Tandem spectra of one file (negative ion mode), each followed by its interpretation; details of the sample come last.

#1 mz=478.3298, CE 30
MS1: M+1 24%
* 59.014 -> 8 <C2H3O2->
* 61.988 -> 17
* 140.012 -> 11 <C2H7NO4P->
* 196.038 -> 24 <C5H11NO5P->
* 227.905 -> 5
* 281.286 -> 10
* 478.329 -> 100 <precursor>
Composition C24H49NO6P-; not identified further. Elutes at 5.0 min.

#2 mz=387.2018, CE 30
* 57.034 -> 17 <C3H5O->
* 59.014 -> 100 <C2H3O2->
* 63.042 -> 14
* 65.037 -> 13
* 87.009 -> 26 <C3H3O3->
* 97.066 -> 16 <C6H9O->
* 104.938 -> 14
* 125.921 -> 14
* 141.017 -> 17
* 143.072 -> 15 <C7H11O3->
* 259.730 -> 13
* 387.203 -> 38 <precursor>
Composition C19H31O8-; not identified further. Elutes at 4.9 min.

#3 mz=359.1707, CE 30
* 59.014 -> 100 <C2H3O2->
* 87.009 -> 16 <C3H3O3->
* 94.988 -> 14
* 97.066 -> 19 <C6H9O->
* 166.791 -> 13
Composition C17H27O8-; not identified further. Elutes at 4.4 min.

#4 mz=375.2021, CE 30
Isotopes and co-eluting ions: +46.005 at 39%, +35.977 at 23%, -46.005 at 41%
* 59.014 -> 100 <C2H3O2->
* 87.009 -> 32 <C3H3O3->
* 100.934 -> 13
* 113.061 -> 15 <C6H9O2->
* 249.933 -> 11
* 278.753 -> 13
* 330.359 -> 15
Composition C18H31O8-; not identified further. Elutes at 4.9 min.

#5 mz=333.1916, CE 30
* 55.977 -> 17
* 59.014 -> 100 <C2H3O2->
* 68.965 -> 17
* 87.009 -> 54 <C3H3O3->
* 95.050 -> 19 <C6H7O->
* 99.045 -> 21 <C5H7O2->
* 111.088 -> 21
* 113.061 -> 28 <C6H9O2->
* 239.084 -> 18
* 273.139 -> 23
* 315.074 -> 18
* 333.195 -> 38 <precursor>
Composition C16H29O7-; not identified further. Another ion of the same compound would help confirm this. Elutes at 5.0 min.

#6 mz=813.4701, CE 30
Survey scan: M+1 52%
* 139.883 -> 10
* 152.996 -> 24 <C3H6O5P->
* 171.007 -> 11
* 257.227 -> 23 <C19H29->
* 279.336 -> 10
* 281.250 -> 11 <C18H33O2->
* 301.217 -> 100 <C20H29O2->
* 301.249 -> 9
* 309.241 -> 9
* 340.819 -> 11
* 527.676 -> 11
* 813.472 -> 24 <precursor>
PG 20:5_20:5, C46H71O10P, [M-H]-; phosphatidylglycerol (or its isomer BMP) by its class-specific fragments. Double-bond positions are not determined. Elutes at 4.4 min.

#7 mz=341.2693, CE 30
* 58.023 -> 11
* 59.014 -> 14 <C2H3O2->
* 83.050 -> 100 <C5H7O->
* 259.120 -> 13
* 281.252 -> 13
Composition C20H37O4-; not identified further. Class: Fatty Acyls. Elutes at 4.5 min.

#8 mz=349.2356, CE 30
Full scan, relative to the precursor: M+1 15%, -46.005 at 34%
* 59.014 -> 21 <C2H3O2->
* 74.049 -> 4
* 100.051 -> 4
* 267.233 -> 100 <C17H31O2- loss of C2H3NaO2>
* 301.756 -> 4
* 349.237 -> 18 <precursor>
Composition C19H34NaO4-; not identified further. Another ion of the same compound would help confirm this. Elutes at 4.6 min.

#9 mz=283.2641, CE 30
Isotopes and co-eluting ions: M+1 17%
* 57.035 -> 1 <C3H5O->
* 59.014 -> 1 <C2H3O2->
* 81.034 -> 1 <C5H5O->
* 83.050 -> 2 <C5H7O->
* 87.009 -> 1
* 97.066 -> 1 <C6H9O->
* 99.045 -> 2 <C5H7O2->
* 127.040 -> 1
* 201.026 -> 2
* 239.166 -> 1
* 239.198 -> 1
* 265.181 -> 1
* 283.264 -> 100 <precursor>
Ion C18H35O2-, likely [M-H]- of C18H36O2; structure open. Elutes at 4.4 min.

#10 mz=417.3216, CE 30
* 59.014 -> 100 <C2H3O2->
* 87.009 -> 7 <C3H3O3->
* 118.022 -> 5
* 162.894 -> 7
* 237.228 -> 6
Composition C23H45O6-; not identified further. Elutes at 4.9 min.

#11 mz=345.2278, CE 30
* 59.014 -> 100 <C2H3O2->
* 87.009 -> 19 <C3H3O3->
* 97.066 -> 18 <C6H9O->
* 99.045 -> 16 <C5H7O2->
* 113.061 -> 13 <C6H9O2->
* 132.848 -> 14
* 149.896 -> 11
* 221.278 -> 12
Composition C18H33O6-; not identified further. Elutes at 4.9 min.

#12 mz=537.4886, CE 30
* 59.014 -> 14 <C2H3O2->
* 61.988 -> 27
* 255.234 -> 27 <C16H31O2->
* 262.860 -> 12
* 281.249 -> 100 <C18H33O2->
* 519.342 -> 13
Composition C34H65O4-; not identified further. Elutes at 5.0 min.

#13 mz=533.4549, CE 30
* 59.014 -> 8 <C2H3O2->
* 61.988 -> 8
* 87.009 -> 4
* 97.066 -> 5 <C6H9O->
* 113.061 -> 5 <C6H9O2->
* 255.233 -> 100 <C16H31O2->
* 268.764 -> 4
* 533.458 -> 34 <precursor>
Composition C32H62NaO4-; not identified further. Another ion of the same compound would help confirm this. Elutes at 4.9 min.

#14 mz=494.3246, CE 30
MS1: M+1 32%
* 59.014 -> 9 <C2H3O2->
* 61.988 -> 6
* 89.947 -> 3
* 183.133 -> 2
* 189.103 -> 2
* 195.844 -> 3
* 196.039 -> 10
* 297.280 -> 100 <C19H37O2->
* 297.322 -> 5
* 298.284 -> 5
* 435.152 -> 14
* 494.329 -> 19 <precursor>
Fragments are those of a lysophosphatidylethanolamine. Mass fits LPE 19:0, C24H50NO7P, as [M-H]-. The spectrum gives chain length, not branching or attachment site. Elutes at 4.6 min.

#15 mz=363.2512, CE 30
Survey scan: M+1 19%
* 57.034 -> 1
* 59.014 -> 12 <C2H3O2->
* 61.988 -> 1
* 99.045 -> 1
* 113.061 -> 2
* 281.249 -> 100 <C18H33O2- loss of C2H3NaO2>
* 282.252 -> 2
* 363.251 -> 12 <precursor>
Composition C20H36NaO4-; not identified further. Another ion of the same compound would help confirm this. Elutes at 4.9 min.

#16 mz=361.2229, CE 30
* 57.035 -> 20 <C3H5O->
* 59.014 -> 100 <C2H3O2->
* 73.029 -> 17 <C3H5O2->
* 98.919 -> 19
* 131.168 -> 19
* 187.976 -> 18
Composition C18H33O7-; not identified further. Elutes at 4.6 min.

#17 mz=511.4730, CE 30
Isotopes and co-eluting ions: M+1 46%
* 59.014 -> 2
* 61.988 -> 3
* 255.233 -> 100 <C16H31O2->
* 256.238 -> 2
* 326.318 -> 1
Composition C32H63O4-; not identified further. Elutes at 4.8 min.

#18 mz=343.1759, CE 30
* 59.014 -> 100 <C2H3O2->
* 87.009 -> 32 <C3H3O3->
* 277.009 -> 25
Composition C17H27O7-; not identified further. Elutes at 4.8 min.

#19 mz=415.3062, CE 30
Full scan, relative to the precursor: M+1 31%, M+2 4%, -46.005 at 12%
* 59.014 -> 100 <C2H3O2->
* 66.955 -> 2
* 87.009 -> 7 <C3H3O3->
* 129.856 -> 3
* 143.071 -> 3
* 162.105 -> 2
* 239.018 -> 3
Ion formula probably C23H43O6-. Elutes at 4.4 min.

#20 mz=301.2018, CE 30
* 59.014 -> 100 <C2H3O2->
* 73.030 -> 17 <C3H5O2->
* 87.009 -> 30 <C3H3O3->
* 87.045 -> 19 <C4H7O2->
* 113.061 -> 17 <C6H9O2->
* 140.895 -> 16
* 144.814 -> 16
* 298.284 -> 19
* 298.336 -> 15
Composition C16H29O5-; not identified further. Elutes at 4.6 min.

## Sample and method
Sample origin: Caenorhabditis elegans
Acquired on: Thermo Orbitrap ID-X Tribrid
Study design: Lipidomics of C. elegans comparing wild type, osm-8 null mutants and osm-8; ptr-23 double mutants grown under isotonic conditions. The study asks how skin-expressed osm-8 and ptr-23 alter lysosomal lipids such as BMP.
Time: day 1 adult
Medium: NGM plates with OP50, 51 mM NaCl
Genotype: osm-8(dr170) mutant
Material: whole worms (day 1 adults)
Method: negative mode lipidomics, C18
Data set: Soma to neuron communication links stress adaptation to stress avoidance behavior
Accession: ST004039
